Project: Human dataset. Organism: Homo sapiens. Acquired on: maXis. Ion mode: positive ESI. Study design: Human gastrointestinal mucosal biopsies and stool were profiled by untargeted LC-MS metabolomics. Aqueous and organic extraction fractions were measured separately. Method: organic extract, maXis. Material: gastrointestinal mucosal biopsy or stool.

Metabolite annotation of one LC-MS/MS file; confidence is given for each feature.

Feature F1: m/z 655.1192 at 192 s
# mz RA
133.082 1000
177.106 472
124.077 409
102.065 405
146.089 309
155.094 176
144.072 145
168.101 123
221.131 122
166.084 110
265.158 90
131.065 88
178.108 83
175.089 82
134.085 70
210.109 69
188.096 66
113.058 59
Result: Level 4: C29H21F3N6O7S | [M+H]+.
Fragment ions: m/z 124.077 C4H11FNO2+; m/z 133.082 C7H11F2+; m/z 166.084 C7H11F3N+; m/z 168.101 C7H12N4O+•

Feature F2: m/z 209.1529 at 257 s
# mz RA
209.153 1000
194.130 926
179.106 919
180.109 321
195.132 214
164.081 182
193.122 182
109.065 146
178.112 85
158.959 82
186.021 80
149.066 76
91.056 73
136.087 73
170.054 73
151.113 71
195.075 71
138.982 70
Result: Composition C13H21O2+; not identified further.
Fragment ions: m/z 109.065 C7H9O+; m/z 179.106 C11H15O2+; m/z 193.122 C12H17O2+; m/z 194.130 C12H18O2+•; m/z 209.153 C13H21O2+ precursor

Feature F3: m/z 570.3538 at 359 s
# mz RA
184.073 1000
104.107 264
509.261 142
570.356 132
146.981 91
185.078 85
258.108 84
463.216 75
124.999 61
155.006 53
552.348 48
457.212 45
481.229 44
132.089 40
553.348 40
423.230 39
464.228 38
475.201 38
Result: Likely formula C30H52NO7P ([M+H]+, ion C30H53NO7P+). Class: Glycerophospholipids.
Fragment ions: m/z 104.107 C5H14NO+; m/z 124.999 C2H6O4P+; m/z 184.073 C5H15NO4P+; m/z 570.356 C30H53NO7P+ precursor

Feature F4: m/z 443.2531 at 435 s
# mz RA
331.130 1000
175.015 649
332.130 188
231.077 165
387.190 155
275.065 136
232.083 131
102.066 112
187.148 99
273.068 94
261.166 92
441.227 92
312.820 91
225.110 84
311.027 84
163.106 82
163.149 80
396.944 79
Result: Composition C25H35N2O5+; not identified further.
Fragment ions: m/z 187.148 C14H19+; m/z 231.077 C12H11N2O3+; m/z 232.083 C12H12N2O3+•; m/z 275.065 C13H11N2O5+; m/z 331.130 C17H19N2O5+; m/z 387.190 C21H27N2O5+

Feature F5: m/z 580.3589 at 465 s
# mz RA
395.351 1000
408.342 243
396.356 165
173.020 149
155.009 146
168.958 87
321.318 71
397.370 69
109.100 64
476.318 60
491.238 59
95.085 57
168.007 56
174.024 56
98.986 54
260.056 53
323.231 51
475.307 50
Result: Composition C28H55NO9P+; not identified further. Class: Glycerophospholipids.
Fragment ions: m/z 95.085 C7H11+; m/z 155.009 C3H8O5P+; m/z 168.007 C3H7NO5P+; m/z 395.351 C25H47O3+; m/z 475.307 C28H43O6+

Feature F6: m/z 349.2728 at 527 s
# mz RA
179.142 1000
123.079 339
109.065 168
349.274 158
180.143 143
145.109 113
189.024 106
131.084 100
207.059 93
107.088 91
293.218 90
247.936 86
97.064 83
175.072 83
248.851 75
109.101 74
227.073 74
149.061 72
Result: Composition C22H37O3+; not identified further.
Chance of each structure for C22H36O3 [M+H]+: 12,15-Epoxy-13,14-dimethyleicosa-10,12,14-trienoic acid, CCCCCc1oc(C=CCCCCCCCCC(=O)O)c(C)c1C (20%); CCCC=Cc1oc(CCCCCCCCCCC(=O)O)c(C)c1C (9%); not listed (71%)
Fragment ions: m/z 97.064 C6H9O+; m/z 109.065 C7H9O+; m/z 109.101 C8H13+; m/z 179.142 C12H19O+; m/z 349.274 C22H37O3+ precursor

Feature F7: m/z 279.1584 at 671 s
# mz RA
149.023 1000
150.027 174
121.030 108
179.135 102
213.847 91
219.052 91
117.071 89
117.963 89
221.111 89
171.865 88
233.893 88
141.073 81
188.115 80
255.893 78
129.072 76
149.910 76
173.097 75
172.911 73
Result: Likely formula C16H22O4 ([M+H]+, ion C16H23O4+).
Chance of each structure for C16H22O4 [M+H]+: Dibutyl phthalate, CCCCOC(=O)c1ccccc1C(=O)OCCCC (38%); Diisobutyl phthalate, CC(C)COC(=O)c1ccccc1C(=O)OCC(C)C (6%); not listed (56%)
Fragment ions: m/z 149.023 C8H5O3+
